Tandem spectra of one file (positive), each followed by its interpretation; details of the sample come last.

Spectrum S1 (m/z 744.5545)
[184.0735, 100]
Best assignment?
Ion formula C41H79NO8P+; adduct and structure open. Class: Glycerophospholipids. Estimated probability 0.97.

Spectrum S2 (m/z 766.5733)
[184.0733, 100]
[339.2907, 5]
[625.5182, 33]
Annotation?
Level 3: PC O-36:5 | C44H80NO7P | [M+H]+.

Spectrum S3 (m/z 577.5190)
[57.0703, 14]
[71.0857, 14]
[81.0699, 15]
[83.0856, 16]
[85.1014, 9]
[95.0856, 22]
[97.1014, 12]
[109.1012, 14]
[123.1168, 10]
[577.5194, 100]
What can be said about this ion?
Ion formula C37H69O4+; adduct and structure open. Class: Glycerolipids. Estimated probability 1.00.

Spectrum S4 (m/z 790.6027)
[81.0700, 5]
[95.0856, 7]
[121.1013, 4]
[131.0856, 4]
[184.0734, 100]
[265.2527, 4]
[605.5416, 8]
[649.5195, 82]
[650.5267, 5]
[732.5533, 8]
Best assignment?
Unassigned.

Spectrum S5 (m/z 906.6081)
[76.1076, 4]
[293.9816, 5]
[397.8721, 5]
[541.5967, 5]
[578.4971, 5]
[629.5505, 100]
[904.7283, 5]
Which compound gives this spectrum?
Level 3: PI 38:3 | C47H85O13P | [M+NH4]+.

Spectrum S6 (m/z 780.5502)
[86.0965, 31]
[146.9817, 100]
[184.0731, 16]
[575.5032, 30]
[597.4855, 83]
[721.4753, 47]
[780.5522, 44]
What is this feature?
Ion C42H80NNaO8P+, likely [M+Na]+ of C42H80NO8P; structure open. Class: Glycerophospholipids. Estimated probability 0.99.

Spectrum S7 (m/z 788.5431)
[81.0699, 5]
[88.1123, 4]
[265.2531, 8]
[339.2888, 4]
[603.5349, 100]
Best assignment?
PS 36:2, C42H78NO10P, [M+H]+; phosphatidylserine by its class-specific fragments.

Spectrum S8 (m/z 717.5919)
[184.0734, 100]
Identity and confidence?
Lipid SM 35:1;O2 (C40H81N2O6P, [M+H]+); chains and positions are not fixed. Estimated probability 0.92.

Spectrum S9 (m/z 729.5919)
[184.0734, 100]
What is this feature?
Lipid SM 36:2;O2 (C41H81N2O6P, [M+H]+); chains and positions are not fixed. Estimated probability 1.00.

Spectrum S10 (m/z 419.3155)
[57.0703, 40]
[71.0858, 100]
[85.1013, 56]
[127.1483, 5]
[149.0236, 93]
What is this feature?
Level 4: C26H43O4+.

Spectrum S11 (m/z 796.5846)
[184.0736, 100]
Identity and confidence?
Tentative composition C45H83NO8P+.

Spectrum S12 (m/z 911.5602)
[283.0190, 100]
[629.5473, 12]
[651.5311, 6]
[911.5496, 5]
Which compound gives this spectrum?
Lipid PI 38:3 (C47H85O13P, [M+Na]+); chains and positions are not fixed. Estimated probability 0.95.

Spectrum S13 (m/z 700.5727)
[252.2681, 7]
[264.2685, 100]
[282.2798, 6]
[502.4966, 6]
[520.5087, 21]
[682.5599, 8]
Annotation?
Level 3: HexCer 18:1;O2/16:0 | C40H77NO8 | [M+H]+.

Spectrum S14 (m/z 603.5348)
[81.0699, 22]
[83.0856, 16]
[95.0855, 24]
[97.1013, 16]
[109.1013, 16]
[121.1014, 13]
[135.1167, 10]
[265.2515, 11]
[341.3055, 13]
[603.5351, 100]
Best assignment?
Ion formula C39H71O4+; adduct and structure open. Class: Glycerolipids. Estimated probability 1.00.

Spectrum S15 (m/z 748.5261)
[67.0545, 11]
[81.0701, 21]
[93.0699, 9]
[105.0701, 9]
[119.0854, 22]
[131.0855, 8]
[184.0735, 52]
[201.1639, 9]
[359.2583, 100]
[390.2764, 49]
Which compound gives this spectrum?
Ion formula C43H75NO7P+; adduct and structure open. Estimated probability 0.96.

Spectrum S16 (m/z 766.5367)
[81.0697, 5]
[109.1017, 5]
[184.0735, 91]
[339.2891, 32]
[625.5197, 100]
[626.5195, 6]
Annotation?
Ion formula C43H77NO8P+; adduct and structure open. Estimated probability 1.00.

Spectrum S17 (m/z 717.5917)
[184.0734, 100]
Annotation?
Ion C40H82N2O6P+, likely [M+H]+ of C40H81N2O6P; structure open. Estimated probability 0.94.

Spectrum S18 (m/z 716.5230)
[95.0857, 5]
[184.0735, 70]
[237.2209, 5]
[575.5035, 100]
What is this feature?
Ion formula C39H75NO8P+; adduct and structure open. Class: Glycerophospholipids. Estimated probability 1.00.

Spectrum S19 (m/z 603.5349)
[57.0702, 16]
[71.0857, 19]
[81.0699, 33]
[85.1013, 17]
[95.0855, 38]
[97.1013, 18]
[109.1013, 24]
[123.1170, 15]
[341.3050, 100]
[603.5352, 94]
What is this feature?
Ion formula C39H71O4+; adduct and structure open. Class: Glycerolipids. Estimated probability 0.98.

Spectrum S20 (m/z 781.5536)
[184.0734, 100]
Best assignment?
No annotation.

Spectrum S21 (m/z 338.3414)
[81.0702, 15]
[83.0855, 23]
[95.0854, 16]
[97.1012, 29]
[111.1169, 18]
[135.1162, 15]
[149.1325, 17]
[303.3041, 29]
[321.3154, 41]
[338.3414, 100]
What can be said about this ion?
C22H43NO, seen as [M+H]+: FA 22:1 amide. Double-bond position and branching are not determined. Class: fatty acid amide.

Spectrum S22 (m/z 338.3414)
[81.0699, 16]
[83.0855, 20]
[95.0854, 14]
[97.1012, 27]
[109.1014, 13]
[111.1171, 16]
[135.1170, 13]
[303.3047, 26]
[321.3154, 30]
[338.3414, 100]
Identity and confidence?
C22H43NO, seen as [M+H]+: FA 22:1 amide. Double-bond position and branching are not determined.

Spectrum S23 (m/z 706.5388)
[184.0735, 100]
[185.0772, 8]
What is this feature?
Ion C38H77NO8P+, likely [M+H]+ of C38H76NO8P; structure open. Class: Glycerophospholipids. Estimated probability 0.97.

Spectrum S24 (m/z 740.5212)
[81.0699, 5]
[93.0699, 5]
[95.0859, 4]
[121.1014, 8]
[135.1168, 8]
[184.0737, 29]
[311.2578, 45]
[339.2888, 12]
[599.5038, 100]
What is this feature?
Ion formula C41H75NO8P+; adduct and structure open. Class: Glycerophospholipids. Estimated probability 1.00.

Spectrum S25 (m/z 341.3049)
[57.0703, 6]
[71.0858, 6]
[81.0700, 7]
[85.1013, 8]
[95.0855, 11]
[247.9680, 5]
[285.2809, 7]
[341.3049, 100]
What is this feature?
Ion formula C21H41O3+; adduct and structure open. May be an in-source fragment. Estimated probability 0.95.

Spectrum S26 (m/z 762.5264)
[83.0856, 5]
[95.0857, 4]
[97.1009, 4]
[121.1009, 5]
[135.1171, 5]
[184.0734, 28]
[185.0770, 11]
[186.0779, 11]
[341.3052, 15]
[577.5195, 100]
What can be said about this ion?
phosphatidylserine; PS 34:1; C40H76NO10P; [M+H]+. Sum composition; the individual chains are not resolved.

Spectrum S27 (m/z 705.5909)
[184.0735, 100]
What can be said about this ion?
Lipid SM 34:0;O2 (C39H81N2O6P, [M+H]+); chains and positions are not fixed. Estimated probability 0.96.

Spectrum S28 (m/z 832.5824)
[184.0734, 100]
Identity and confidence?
PC 40:7, C48H82NO8P, [M+H]+; phosphatidylcholine by its class-specific fragments. Sum composition; the individual chains are not resolved.

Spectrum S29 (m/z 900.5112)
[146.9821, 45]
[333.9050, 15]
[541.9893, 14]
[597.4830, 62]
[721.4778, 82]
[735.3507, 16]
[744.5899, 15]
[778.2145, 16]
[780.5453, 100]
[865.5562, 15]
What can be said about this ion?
Not annotated.

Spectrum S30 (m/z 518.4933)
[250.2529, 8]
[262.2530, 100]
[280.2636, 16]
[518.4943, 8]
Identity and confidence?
Ion C34H64NO2+, likely [M+H-H2O]+ of C34H65NO3; structure open. Estimated probability 0.97.

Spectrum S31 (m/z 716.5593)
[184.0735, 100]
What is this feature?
Level 3: PC O-32:2 | C40H78NO7P | [M+H]+.

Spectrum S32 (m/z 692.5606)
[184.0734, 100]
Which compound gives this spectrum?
Lipid: PC O-30:0 (C38H78NO7P, [M+H]+). Only the total of carbons and double bonds is known.

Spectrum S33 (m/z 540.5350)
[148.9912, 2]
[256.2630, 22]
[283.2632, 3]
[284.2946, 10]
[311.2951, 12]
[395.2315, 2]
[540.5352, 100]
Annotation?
Ion formula C34H70NO3+; adduct and structure open. Estimated probability 0.99.

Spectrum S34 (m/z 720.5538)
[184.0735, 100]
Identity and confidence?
Lipid PC 31:0 (C39H78NO8P, [M+H]+); chains and positions are not fixed. Estimated probability 0.99.

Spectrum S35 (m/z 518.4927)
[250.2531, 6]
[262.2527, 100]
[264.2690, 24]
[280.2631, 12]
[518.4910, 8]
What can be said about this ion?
Ion C34H64NO2+, likely [M+H-H2O]+ of C34H65NO3; structure open. Class: Sphingolipids. Estimated probability 0.99.

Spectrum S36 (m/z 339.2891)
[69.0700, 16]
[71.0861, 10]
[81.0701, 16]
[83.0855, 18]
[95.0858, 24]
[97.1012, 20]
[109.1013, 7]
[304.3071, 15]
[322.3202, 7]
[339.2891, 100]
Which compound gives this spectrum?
Ion formula C21H39O3+; adduct and structure open. Class: Glycerolipids. Estimated probability 1.00.

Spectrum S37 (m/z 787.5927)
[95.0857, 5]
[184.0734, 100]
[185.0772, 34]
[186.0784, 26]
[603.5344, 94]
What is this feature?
Unknown.

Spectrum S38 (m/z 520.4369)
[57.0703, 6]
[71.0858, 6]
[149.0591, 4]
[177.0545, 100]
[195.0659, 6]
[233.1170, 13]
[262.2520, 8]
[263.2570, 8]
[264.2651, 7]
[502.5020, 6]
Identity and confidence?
Ion C32H58NO4+, likely [M+NH4]+ of C32H54O4; structure open. Estimated probability 0.95.

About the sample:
Sample origin: Homo sapiens
Instrument: Thermo Q Exactive Orbitrap
Extract: butanol-methanol (1:1)
Method: positive polarity, reversed-phase C18
Material: LNCaP AI cells
Strain: LNCaP AI
This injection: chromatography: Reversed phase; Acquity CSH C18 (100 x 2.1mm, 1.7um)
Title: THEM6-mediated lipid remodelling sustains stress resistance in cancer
